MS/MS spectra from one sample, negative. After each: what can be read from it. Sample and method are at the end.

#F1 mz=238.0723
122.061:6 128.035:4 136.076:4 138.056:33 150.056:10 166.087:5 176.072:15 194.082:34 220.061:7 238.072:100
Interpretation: C11H12NO5-; most likely C11H13NO5 as [M-H]-. No structure assigned. RT 1.4 min. Energy setting: 30.
Structure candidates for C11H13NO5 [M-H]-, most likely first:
- 0.10 O=C(O)CN1C(=O)C2C3CC4C(OC1C42)C3O
- 0.90 not listed
Assigned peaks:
- 238.072: C11H12NO5- (precursor)
- 220.061: C11H10NO4- (H2O lost)
- 194.082: C10H12NO3- (CO2 lost)
- 176.072: C10H10NO2- (CH2O3 lost)
- 166.087: C9H12NO2- (C2O3 lost)
- 150.056: C8H8NO2- (C3H4O3 lost)
- 138.056: C7H8NO2-
- 136.076: C8H10NO-
- 128.035: C5H6NO3-
- 122.061: C7H8NO-

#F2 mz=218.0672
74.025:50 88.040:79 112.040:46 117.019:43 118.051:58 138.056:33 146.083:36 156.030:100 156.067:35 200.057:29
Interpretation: The ion is C8H12NO6-. Likely class: Carboxylic acids and derivatives. RT 1.4 min. Energy setting: 30.
Assigned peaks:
- 200.057: C8H10NO5- (H2O lost)
- 156.067: C7H10NO3- (CH2O3 lost)
- 156.030: C6H6NO4- (C2H6O2 lost)
- 146.083: C6H12NO3- (C2O3 lost)
- 138.056: C7H8NO2- (CH4O4 lost)
- 118.051: C4H8NO3-
- 117.019: C4H5O4-
- 112.040: C5H6NO2-
- 88.040: C3H6NO2-
- 74.025: C2H4NO2-

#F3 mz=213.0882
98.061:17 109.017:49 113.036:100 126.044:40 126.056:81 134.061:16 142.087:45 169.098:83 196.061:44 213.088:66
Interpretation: The ion is C9H13N2O4-. Likely class: Carboxylic acids and derivatives. RT 1.5 min. Energy setting: 30.
Assigned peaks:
- 213.088: C9H13N2O4- (precursor)
- 196.061: C9H10NO4- (NH3 lost)
- 169.098: C8H13N2O2- (CO2 lost)
- 142.087: C7H12NO2- (C2HNO2 lost)
- 134.061: C8H8NO- (CH5NO3 lost)
- 126.056: C6H8NO2- (C3H5NO2 lost)
- 126.044: C5H6N2O2-•
- 113.036: C4H5N2O2-
- 109.017: C5H3NO2-•
- 98.061: C5H8NO-

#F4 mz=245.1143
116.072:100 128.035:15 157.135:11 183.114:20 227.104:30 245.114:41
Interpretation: Level 3: C10H18N2O5 | [M-H]- | Val-Glu or isomer | CC(C)C(N)C(=O)NC(CCC(=O)O)C(=O)O. Belongs to Organic acids and derivatives > Carboxylic acids and derivatives. RT 1.6 min. Energy setting: 30.
Assigned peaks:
- 245.114: C10H17N2O5- (precursor)
- 227.104: C10H15N2O4- (H2O lost)
- 183.114: C9H15N2O2- (CH2O3 lost)
- 157.135: C8H17N2O- (C2O4 lost)
- 128.035: C5H6NO3-
- 116.072: C5H10NO2-

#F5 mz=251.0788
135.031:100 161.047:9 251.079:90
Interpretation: The ion is C10H11N4O4-. Likely class: Purine nucleosides. RT 1.6 min. Energy setting: 30.
Assigned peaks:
- 251.079: C10H11N4O4- (precursor)
- 161.047: C7H5N4O- (C3H6O3 lost)
- 135.031: C5H3N4O-

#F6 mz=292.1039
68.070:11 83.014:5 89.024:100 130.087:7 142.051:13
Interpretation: C11H18NO8-; most likely C11H19NO8 as [M-H]-. No structure assigned. Likely class: Organooxygen compounds. RT 1.6 min. Energy setting: 30.
Structure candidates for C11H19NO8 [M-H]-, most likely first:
- 0.75 N-Acetylmuramic acid, CC(=O)NC(C=O)C(OC(C)C(=O)O)C(O)C(O)CO
- 0.03 CC(=O)OC1OC(CO)C(O)C(OC(C)C(=O)O)C1N
- 0.22 not listed
Assigned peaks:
- 142.051: C6H8NO3-
- 130.087: C6H12NO2-
- 89.024: C3H5O3-
- 83.014: C4H3O2-

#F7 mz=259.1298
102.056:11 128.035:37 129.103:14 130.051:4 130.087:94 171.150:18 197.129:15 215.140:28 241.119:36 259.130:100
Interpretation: The ion is C11H19N2O5-. RT 1.6 min. Energy setting: 30.
Assigned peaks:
- 259.130: C11H19N2O5- (precursor)
- 241.119: C11H17N2O4- (H2O lost)
- 215.140: C10H19N2O3- (CO2 lost)
- 197.129: C10H17N2O2- (CH2O3 lost)
- 171.150: C9H19N2O- (C2O4 lost)
- 130.087: C6H12NO2-
- 130.051: C5H8NO3-
- 129.103: C6H13N2O-
- 128.035: C5H6NO3-
- 102.056: C4H8NO2-

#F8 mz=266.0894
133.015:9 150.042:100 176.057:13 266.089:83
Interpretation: Putatively 2'-Deoxyguanosine (C10H13N5O4, [M-H]-): C1(n2cnc3c(O)nc(=N)[nH]c32)CC(O)C(CO)O1. Belongs to Nucleosides, nucleotides, and analogues / Purine nucleosides. RT 1.6 min. Energy setting: 30.
Assigned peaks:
- 266.089: C10H12N5O4- (precursor)
- 176.057: C7H6N5O- (C3H6O3 lost)
- 150.042: C5H4N5O- (piece *n1cnc2c(O)nc(=N)[nH]c21)

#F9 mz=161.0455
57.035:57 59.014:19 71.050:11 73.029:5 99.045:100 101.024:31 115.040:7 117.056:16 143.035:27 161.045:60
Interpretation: The ion is C6H9O5-. Likely class: Fatty Acyls. RT 1.6 min. Energy setting: 30.
Assigned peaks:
- 161.045: C6H9O5- (precursor)
- 143.035: C6H7O4- (H2O lost)
- 117.056: C5H9O3- (CO2 lost)
- 115.040: C5H7O3- (CH2O2 lost)
- 101.024: C4H5O3- (C2H4O2 lost)
- 99.045: C5H7O2- (CH2O3 lost)
- 73.029: C3H5O2- (C3H4O3 lost)
- 71.050: C4H7O- (C2H2O4 lost)
- 59.014: C2H3O2-
- 57.035: C3H5O-

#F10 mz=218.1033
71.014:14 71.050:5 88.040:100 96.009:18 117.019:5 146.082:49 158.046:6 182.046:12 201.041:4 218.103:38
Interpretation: C9H17NO5, seen as [M-H]-; assigned to pantothenic acid, CC(C)(CO)C(O)C(=O)NCCC(=O)O. RT 1.6 min. Energy setting: 30.
Structure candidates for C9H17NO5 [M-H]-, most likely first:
- 0.94 pantothenic acid, CC(C)(CO)C(O)C(=O)NCCC(=O)O
- 0.06 not listed
Assigned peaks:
- 218.103: C9H16NO5- (precursor)
- 158.046: C6H8NO4- (C3H8O lost)
- 146.082: C6H12NO3- (piece *NC(=O)C(O)C(C)(C)CO)
- 117.019: C4H5O4-
- 96.009: C4H2NO2-
- 88.040: C3H6NO2-
- 71.050: C4H7O- (piece *C(C)(C)CO)
- 71.014: C3H3O2-

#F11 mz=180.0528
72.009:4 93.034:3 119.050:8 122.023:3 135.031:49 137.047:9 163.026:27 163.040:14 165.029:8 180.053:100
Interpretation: C6H6N5O2-; most likely C6H7N5O2 as [M-H]-. No structure assigned. Likely class: Imidazopyrimidines. RT 1.6 min. Energy setting: 30.
Structure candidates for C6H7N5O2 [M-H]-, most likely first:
- 0.22 2-imino-7-methyl-3H-purine-6,8-diol, Cn1c(=O)[nH]c2[nH]c(N)nc(=O)c21
- 0.19 2-amino-9-methyl-1,7-dihydropurine-6,8-dione, Cn1c(=O)[nH]c2c(=O)[nH]c(N)nc21
- 0.08 2-amino-3-methyl-7,9-dihydropurine-6,8-dione, Cn1c(N)nc(=O)c2[nH]c(=O)[nH]c21
- 0.08 Cn1c(=O)[nH]c2c(N)[nH]c(=O)nc21
- 0.04 2-amino-4a,5,7,8-tetrahydropteridine-4,6-dione, NC1=NC(=O)C2NC(=O)CNC2=N1
- 0.39 not listed
Assigned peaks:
- 180.053: C6H6N5O2- (precursor)
- 137.047: C5H5N4O- (HNCO lost)
- 135.031: C5H3N4O- (CH3NO lost)
- 72.009: C2H2NO2-

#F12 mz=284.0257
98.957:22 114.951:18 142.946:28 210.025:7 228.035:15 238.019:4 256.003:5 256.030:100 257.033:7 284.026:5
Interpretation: No confident match or formula. RT 1.6 min. Energy setting: 30.

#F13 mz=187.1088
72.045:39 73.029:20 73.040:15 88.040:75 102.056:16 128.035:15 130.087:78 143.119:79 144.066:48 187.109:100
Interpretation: C8H15N2O3-; most likely C8H16N2O3 as [M-H]-. No structure assigned. Likely class: Carboxylic acids and derivatives. RT 1.6 min. Energy setting: 30.
Structure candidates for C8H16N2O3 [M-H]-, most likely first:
- 0.06 Gly-Ile, CCC(C)C(NC(=O)CN)C(=O)O
- 0.04 Gly-Leu, CC(C)CC(NC(=O)CN)C(=O)O
- 0.90 not listed
Assigned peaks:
- 187.109: C8H15N2O3- (precursor)
- 144.066: C6H10NO3- (C2H5N lost)
- 143.119: C7H15N2O- (CO2 lost)
- 130.087: C6H12NO2- (C2H3NO lost)
- 128.035: C5H6NO3- (C3H9N lost)
- 102.056: C4H8NO2- (C4H7NO lost)
- 88.040: C3H6NO2- (C5H9NO lost)
- 73.040: C2H5N2O-
- 73.029: C3H5O2-
- 72.045: C3H6NO-

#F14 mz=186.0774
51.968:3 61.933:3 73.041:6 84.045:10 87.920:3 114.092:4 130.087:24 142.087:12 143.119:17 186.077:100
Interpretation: C8H12NO4-; most likely C8H13NO4 as [M-H]-. No structure assigned. Likely class: Carboxylic acids and derivatives. RT 1.7 min. Energy setting: 30.
Structure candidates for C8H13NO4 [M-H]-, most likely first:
- 0.07 CC(C)CC(NC(=O)C=O)C(=O)O (in silico)
- 0.07 CCC(C)C(NC(=O)C=O)C(=O)O (in silico)
- 0.86 not listed
Assigned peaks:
- 186.077: C8H12NO4- (precursor)
- 142.087: C7H12NO2- (CO2 lost)
- 130.087: C6H12NO2- (C2O2 lost)
- 114.092: C6H12NO- (C2O3 lost)
- 84.045: C4H6NO-

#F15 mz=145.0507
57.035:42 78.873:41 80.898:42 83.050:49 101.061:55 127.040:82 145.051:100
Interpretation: The ion is C6H9O4-. RT 1.8 min. Energy setting: 30.
Assigned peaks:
- 145.051: C6H9O4- (precursor)
- 127.040: C6H7O3- (H2O lost)
- 101.061: C5H9O2- (CO2 lost)
- 83.050: C5H7O- (CH2O3 lost)
- 57.035: C3H5O- (C3H4O3 lost)

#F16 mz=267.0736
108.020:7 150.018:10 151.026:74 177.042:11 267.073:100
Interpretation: C10H11N4O5-; most likely C10H12N4O5 as [M-H]-. No structure assigned. RT 1.9 min. Energy setting: 30.
Structure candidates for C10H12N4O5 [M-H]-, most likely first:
- 0.14 O=c1[nH]c(=O)c2ncn(C3CC(O)C(CO)O3)c2[nH]1
- 0.11 xanthosine, O=c1nc(O)c2c(ncn2C2CC(O)C(CO)O2)[nH]1
- 0.04 O=c1[nH]c2ncn(C3CC(O)C(CO)O3)c(=O)c2[nH]1
- 0.71 not listed
Assigned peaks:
- 267.073: C10H11N4O5- (precursor)
- 177.042: C7H5N4O2- (C3H6O3 lost)
- 151.026: C5H3N4O2-
- 108.020: C4H2N3O-

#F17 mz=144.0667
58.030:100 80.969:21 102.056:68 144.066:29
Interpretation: C6H10NO3-; most likely C6H11NO3 as [M-H]-. No structure assigned. RT 2.1 min. Energy setting: 30.
Structure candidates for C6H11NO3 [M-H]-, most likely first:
- 0.41 4-acetamidobutanoate, CC(=O)NCCCC(=O)O
- 0.17 2-acetamidobutanoic acid, CCC(NC(C)=O)C(=O)O
- 0.42 not listed
Assigned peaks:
- 144.066: C6H10NO3- (precursor)
- 102.056: C4H8NO2- (C2H2O lost)
- 58.030: C2H4NO- (C4H6O2 lost)

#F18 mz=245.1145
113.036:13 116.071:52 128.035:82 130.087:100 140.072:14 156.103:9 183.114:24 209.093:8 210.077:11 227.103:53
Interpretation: C10H17N2O5-; most likely C10H18N2O5 as [M-H]-. No structure assigned. Likely class: Carboxylic acids and derivatives. RT 2.2 min. Energy setting: 30.
Structure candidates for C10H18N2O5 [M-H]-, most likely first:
- 0.36 gamma-glutamylvaline, CC(C)C(NC(=O)CCC(N)C(=O)O)C(=O)O
- 0.06 2-amino-5-[[(1S)-1-carboxybutyl]amino]-5-oxopentanoic acid, CCCC(NC(=O)CCC(N)C(=O)O)C(=O)O
- 0.04 H-glu-val-oh, CC(C)C(NC(=O)C(N)CCC(=O)O)C(=O)O
- 0.54 not listed
Assigned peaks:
- 227.103: C10H15N2O4- (H2O lost)
- 210.077: C10H12NO4- (H2O + NH3 lost)
- 209.093: C10H13N2O3- (2 H2O lost)
- 183.114: C9H15N2O2- (CH2O3 lost)
- 156.103: C8H14NO2- (C2H3NO3 lost)
- 140.072: C7H10NO2-
- 130.087: C6H12NO2-
- 128.035: C5H6NO3-
- 116.071: C5H10NO2-
- 113.036: C4H5N2O2-

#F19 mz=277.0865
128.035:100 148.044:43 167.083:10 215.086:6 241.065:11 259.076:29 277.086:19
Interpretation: Neutral formula C10H18N2O5S ([M-H]-); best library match gamma-Glutamylmethionine, SMILES S(C)CCC(NC(=O)CCC(N)C(=O)O)C(=O)O. Class: Organic acids and derivatives > Carboxylic acids and derivatives. RT 2.4 min. Energy setting: 30.
Assigned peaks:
- 277.086: C10H17N2O5S- (precursor)
- 259.076: C10H15N2O4S- (H2O lost)
- 241.065: C10H13N2O3S- (2 H2O lost)
- 215.086: C9H15N2O2S- (CH2O3 lost)
- 167.083: C8H11N2O2-
- 148.044: C5H10NO2S- (piece *NC(CCSC)C(=O)O)
- 128.035: C5H6NO3- (piece *C(=O)CCC(N)C(=O)O)

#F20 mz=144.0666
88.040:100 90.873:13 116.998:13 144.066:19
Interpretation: C6H10NO3-; most likely C6H11NO3 as [M-H]-. No structure assigned. RT 2.5 min. Energy setting: 30.
Assigned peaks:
- 144.066: C6H10NO3- (precursor)
- 88.040: C3H6NO2- (C3H4O lost)

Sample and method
Acquired on: Thermo Scientific Q Exactive Plus
MassIVE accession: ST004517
